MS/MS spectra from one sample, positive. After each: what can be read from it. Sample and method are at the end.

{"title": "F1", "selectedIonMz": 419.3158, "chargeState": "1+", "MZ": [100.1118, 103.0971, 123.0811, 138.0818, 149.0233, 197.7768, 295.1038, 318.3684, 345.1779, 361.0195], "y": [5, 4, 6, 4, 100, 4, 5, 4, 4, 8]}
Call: Ion C26H43O4+, likely [M+H]+ of C26H42O4; structure open. Likely class: Benzene and substituted derivatives. Elutes at 2654 s.
Annotated peaks: 123.0811 C8H11O+; 149.0233 C8H5O3+
Chance of each structure for C26H42O4 [M+H]+: Diisononyl phthalate, CC(C)CCCCCCOC(=O)c1ccccc1C(=O)OCCCCCCC(C)C: 30%; Octyl decyl phthalate, CCCCCCCCCCOC(=O)c1ccccc1C(=O)OCCCCCCCC: 4%; Dinonyl phthalate, CCCCCCCCCOC(=O)c1ccccc1C(=O)OCCCCCCCCC: 3%; something else: 63%

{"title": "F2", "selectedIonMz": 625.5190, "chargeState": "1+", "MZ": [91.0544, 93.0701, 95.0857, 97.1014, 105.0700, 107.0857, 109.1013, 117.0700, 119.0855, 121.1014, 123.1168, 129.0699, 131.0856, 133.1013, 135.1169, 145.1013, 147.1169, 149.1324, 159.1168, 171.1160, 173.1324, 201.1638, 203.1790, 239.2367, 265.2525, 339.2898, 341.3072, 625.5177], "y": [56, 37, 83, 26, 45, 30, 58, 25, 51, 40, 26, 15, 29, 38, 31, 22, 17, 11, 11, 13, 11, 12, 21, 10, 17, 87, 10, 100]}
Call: Ion C41H69O4+, likely [M+H-H2O]+ of C41H70O5; structure open. Likely class: Glycerolipids. Elutes at 2658 s.
Annotated peaks: 91.0544 C7H7+; 93.0701 C7H9+; 95.0857 C7H11+; 97.1014 C7H13+; 105.0700 C8H9+; 107.0857 C8H11+; 109.1013 C8H13+; 117.0700 C9H9+; 119.0855 C9H11+; 121.1014 C9H13+; 123.1168 C9H15+; 129.0699 C10H9+; 131.0856 C10H11+; 133.1013 C10H13+; 135.1169 C10H15+; 145.1013 C11H13+; 147.1169 C11H15+; 149.1324 C11H17+; 159.1168 C12H15+; 173.1324 C13H17+; 201.1638 C15H21+; 203.1790 C15H23+; 239.2367 C16H31O+; 265.2525 C18H33O+; 339.2898 C21H39O3+; 341.3072 C21H41O3+; 625.5177 C41H69O4+ precursor

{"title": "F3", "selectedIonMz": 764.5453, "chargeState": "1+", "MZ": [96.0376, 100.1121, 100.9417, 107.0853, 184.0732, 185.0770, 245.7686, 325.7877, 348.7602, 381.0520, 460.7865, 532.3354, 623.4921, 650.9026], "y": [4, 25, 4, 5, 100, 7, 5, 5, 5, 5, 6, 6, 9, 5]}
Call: Lipid PS 34:0 (C40H78NO10P, [M+H]+); chains and positions are not fixed. Elutes at 2661 s.
Annotated peaks: 100.1121 C6H14N+; 107.0853 C8H11+; 184.0732 C5H15NO4P+; 623.4921 C37H67O7+

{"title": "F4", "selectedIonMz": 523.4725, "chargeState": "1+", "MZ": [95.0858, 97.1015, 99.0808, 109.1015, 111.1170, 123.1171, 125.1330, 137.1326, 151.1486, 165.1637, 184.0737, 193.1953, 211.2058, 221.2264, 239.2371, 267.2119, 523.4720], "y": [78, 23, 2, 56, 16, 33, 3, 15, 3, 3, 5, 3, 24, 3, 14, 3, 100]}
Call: The ion is C33H63O4+. Likely class: Glycerolipids. Elutes at 2675 s.
Annotated peaks: 95.0858 C7H11+; 97.1015 C7H13+; 109.1015 C8H13+; 111.1170 C8H15+; 123.1171 C9H15+; 137.1326 C10H17+; 193.1953 C14H25+; 211.2058 C14H27O+; 239.2371 C16H31O+; 523.4720 C33H63O4+ precursor

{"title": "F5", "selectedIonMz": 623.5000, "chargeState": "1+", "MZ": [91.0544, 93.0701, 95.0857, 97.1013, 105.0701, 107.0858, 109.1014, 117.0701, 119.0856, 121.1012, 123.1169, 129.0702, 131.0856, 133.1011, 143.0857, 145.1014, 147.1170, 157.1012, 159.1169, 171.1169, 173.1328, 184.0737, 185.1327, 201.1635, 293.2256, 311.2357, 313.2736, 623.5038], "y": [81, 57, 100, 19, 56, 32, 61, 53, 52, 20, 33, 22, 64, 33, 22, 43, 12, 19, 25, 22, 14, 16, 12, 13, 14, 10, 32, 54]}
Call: Ion C41H67O4+, likely [M+H-H2O]+ of C41H68O5; structure open. Likely class: Glycerolipids. Elutes at 2720 s.
Annotated peaks: 91.0544 C7H7+; 93.0701 C7H9+; 95.0857 C7H11+; 97.1013 C7H13+; 105.0701 C8H9+; 107.0858 C8H11+; 109.1014 C8H13+; 117.0701 C9H9+; 119.0856 C9H11+; 121.1012 C9H13+; 123.1169 C9H15+; 129.0702 C10H9+; 131.0856 C10H11+; 133.1011 C10H13+; 143.0857 C11H11+; 145.1014 C11H13+; 147.1170 C11H15+; 157.1012 C12H13+; 159.1169 C12H15+; 171.1169 C13H15+; 173.1328 C13H17+; 184.0737 C9H12O4+•; 185.1327 C14H17+; 201.1635 C15H21+; 293.2256 C22H29+; 311.2357 C22H31O+; 313.2736 C19H37O3+; 623.5038 C41H67O4+ precursor

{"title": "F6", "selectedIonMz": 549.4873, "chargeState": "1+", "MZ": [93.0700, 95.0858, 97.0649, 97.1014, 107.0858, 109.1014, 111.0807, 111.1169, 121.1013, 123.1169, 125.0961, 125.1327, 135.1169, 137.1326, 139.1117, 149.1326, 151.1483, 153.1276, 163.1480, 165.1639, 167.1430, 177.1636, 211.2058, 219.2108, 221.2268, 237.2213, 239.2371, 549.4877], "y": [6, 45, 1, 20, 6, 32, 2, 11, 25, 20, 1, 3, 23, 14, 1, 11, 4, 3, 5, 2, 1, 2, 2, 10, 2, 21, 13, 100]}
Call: Ion C35H65O4+, likely [M+H-H2O]+ of C35H66O5; structure open. Likely class: Glycerolipids. Elutes at 2724 s.
Annotated peaks: 93.0700 C7H9+; 95.0858 C7H11+; 97.1014 C7H13+; 107.0858 C8H11+; 109.1014 C8H13+; 111.0807 C7H11O+; 111.1169 C8H15+; 121.1013 C9H13+; 123.1169 C9H15+; 125.1327 C9H17+; 135.1169 C10H15+; 137.1326 C10H17+; 149.1326 C11H17+; 151.1483 C11H19+; 153.1276 C10H17O+; 163.1480 C12H19+; 165.1639 C12H21+; 177.1636 C13H21+; 219.2108 C16H27+; 221.2268 C16H29+; 237.2213 C16H29O+; 239.2371 C16H31O+; 549.4877 C35H65O4+ precursor

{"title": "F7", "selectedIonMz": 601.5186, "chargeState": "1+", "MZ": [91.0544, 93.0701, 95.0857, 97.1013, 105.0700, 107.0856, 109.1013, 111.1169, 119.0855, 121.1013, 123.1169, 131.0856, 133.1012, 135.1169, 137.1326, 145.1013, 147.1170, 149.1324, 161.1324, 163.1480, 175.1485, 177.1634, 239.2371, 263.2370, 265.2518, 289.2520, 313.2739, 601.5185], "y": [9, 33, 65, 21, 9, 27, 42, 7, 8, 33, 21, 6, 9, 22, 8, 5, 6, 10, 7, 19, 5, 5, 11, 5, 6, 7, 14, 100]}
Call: Ion C39H69O4+, likely [M+H-H2O]+ of C39H70O5; structure open. Likely class: Glycerolipids. Elutes at 2725 s.
Annotated peaks: 91.0544 C7H7+; 93.0701 C7H9+; 95.0857 C7H11+; 97.1013 C7H13+; 105.0700 C8H9+; 107.0856 C8H11+; 109.1013 C8H13+; 111.1169 C8H15+; 119.0855 C9H11+; 121.1013 C9H13+; 123.1169 C9H15+; 131.0856 C10H11+; 133.1012 C10H13+; 135.1169 C10H15+; 137.1326 C10H17+; 145.1013 C11H13+; 147.1170 C11H15+; 149.1324 C11H17+; 161.1324 C12H17+; 163.1480 C12H19+; 175.1485 C13H19+; 177.1634 C13H21+; 239.2371 C16H31O+; 263.2370 C18H31O+; 265.2518 C18H33O+; 289.2520 C20H33O+; 313.2739 C19H37O3+; 601.5185 C39H69O4+ precursor

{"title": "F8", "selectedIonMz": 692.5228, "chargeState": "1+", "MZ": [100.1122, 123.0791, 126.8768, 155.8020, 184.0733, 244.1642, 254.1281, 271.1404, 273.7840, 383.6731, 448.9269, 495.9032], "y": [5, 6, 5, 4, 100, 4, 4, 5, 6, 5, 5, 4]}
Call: phosphatidylcholine; PC 29:0; C37H74NO8P; [M+H]+. Elutes at 2733 s.
Annotated peaks: 100.1122 C6H14N+; 184.0733 C5H15NO4P+

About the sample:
Species: Mus musculus
Mass spectrometer: LTQ Orbitrap Velos
Study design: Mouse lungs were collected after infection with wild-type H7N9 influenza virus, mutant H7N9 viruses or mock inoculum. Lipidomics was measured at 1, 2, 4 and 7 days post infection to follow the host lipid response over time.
Material: lung
Method: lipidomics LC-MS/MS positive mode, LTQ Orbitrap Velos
Time: 2 days
Title: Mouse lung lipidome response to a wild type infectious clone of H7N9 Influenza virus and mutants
